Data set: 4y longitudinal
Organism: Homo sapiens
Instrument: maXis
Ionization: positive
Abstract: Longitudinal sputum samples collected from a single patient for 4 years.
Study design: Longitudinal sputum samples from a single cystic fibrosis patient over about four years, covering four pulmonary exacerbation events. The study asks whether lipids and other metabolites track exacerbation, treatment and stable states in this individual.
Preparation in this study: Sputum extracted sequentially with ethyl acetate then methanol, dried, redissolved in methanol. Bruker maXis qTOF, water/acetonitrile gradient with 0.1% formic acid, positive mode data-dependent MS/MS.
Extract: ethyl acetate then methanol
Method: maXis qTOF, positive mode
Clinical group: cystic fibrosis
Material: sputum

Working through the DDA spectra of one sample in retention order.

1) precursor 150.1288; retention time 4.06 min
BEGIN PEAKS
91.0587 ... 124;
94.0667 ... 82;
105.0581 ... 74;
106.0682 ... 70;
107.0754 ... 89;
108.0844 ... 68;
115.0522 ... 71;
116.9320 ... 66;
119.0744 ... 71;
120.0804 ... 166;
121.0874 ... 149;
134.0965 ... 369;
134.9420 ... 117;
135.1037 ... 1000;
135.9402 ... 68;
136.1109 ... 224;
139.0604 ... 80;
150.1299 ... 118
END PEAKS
Ion formula C10H16N+; adduct and structure open. (p = 1.00)

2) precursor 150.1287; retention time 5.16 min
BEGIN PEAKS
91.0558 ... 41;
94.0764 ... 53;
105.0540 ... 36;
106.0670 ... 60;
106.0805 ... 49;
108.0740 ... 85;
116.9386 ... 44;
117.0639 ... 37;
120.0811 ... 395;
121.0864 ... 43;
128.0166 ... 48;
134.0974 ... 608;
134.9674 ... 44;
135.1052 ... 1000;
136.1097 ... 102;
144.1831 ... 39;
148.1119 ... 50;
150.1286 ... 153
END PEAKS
Ion formula C10H16N+; adduct and structure open. Likely class: Pyridines and derivatives. (p = 1.00)

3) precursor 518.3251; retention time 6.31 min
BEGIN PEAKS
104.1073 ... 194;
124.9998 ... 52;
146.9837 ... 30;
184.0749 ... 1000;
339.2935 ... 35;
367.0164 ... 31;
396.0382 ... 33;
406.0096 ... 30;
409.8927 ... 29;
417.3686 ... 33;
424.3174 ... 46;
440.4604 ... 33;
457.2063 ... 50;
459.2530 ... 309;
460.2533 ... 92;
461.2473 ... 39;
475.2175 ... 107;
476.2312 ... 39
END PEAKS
Ion formula C24H50NNaO7P+; adduct and structure open. Likely class: Glycerophospholipids. (p = 1.00)

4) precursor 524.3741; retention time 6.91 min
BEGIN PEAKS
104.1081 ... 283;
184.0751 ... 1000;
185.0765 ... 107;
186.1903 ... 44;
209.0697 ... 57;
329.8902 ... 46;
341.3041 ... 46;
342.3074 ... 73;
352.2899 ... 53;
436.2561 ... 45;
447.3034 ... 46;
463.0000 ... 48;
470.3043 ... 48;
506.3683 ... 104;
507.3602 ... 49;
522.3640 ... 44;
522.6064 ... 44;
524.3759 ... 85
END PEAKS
Ion formula C26H55NO7P+; adduct and structure open. (p = 0.97)

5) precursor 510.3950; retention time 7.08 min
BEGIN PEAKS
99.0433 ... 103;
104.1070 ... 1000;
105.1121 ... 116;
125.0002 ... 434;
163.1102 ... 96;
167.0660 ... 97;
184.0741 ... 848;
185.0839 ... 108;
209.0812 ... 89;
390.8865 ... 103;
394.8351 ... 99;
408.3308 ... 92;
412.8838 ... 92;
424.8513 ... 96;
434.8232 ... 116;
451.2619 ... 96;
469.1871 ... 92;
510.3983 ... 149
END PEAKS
Ion formula C26H57NO6P+; adduct and structure open. (p = 0.91)

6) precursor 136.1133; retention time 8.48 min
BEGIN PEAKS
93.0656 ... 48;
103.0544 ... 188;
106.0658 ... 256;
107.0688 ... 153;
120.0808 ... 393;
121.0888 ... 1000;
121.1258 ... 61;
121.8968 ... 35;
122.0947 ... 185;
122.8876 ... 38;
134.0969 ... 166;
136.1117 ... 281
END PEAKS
Ion formula C9H14N+; adduct and structure open. Likely class: Pyridines and derivatives. (p = 1.00)

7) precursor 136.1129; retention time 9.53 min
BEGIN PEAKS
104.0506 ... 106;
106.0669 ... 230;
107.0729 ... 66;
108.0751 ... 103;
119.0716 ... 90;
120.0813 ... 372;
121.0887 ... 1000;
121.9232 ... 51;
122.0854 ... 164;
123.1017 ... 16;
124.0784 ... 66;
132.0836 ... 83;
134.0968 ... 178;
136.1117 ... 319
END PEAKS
Ion formula C9H14N+; adduct and structure open. (p = 0.92)

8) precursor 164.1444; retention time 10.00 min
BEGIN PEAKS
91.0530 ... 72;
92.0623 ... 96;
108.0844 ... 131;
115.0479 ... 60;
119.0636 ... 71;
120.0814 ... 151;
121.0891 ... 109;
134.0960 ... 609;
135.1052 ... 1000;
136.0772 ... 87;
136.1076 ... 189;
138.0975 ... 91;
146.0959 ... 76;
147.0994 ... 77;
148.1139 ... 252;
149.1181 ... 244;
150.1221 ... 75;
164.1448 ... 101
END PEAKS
Likely formula C11H17N ([M+H]+, ion C11H18N+). Likely class: Pyridines and derivatives. (p = 0.96)

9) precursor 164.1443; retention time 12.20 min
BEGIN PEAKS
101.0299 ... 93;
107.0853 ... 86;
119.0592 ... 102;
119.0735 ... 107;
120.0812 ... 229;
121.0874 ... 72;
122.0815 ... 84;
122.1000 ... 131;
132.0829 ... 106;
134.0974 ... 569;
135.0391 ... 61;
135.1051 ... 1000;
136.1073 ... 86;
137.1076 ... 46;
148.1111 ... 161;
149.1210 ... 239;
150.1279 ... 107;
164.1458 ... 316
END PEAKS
Likely formula C11H17N ([M+H]+, ion C11H18N+). Likely class: Pyridines and derivatives. (p = 0.96)
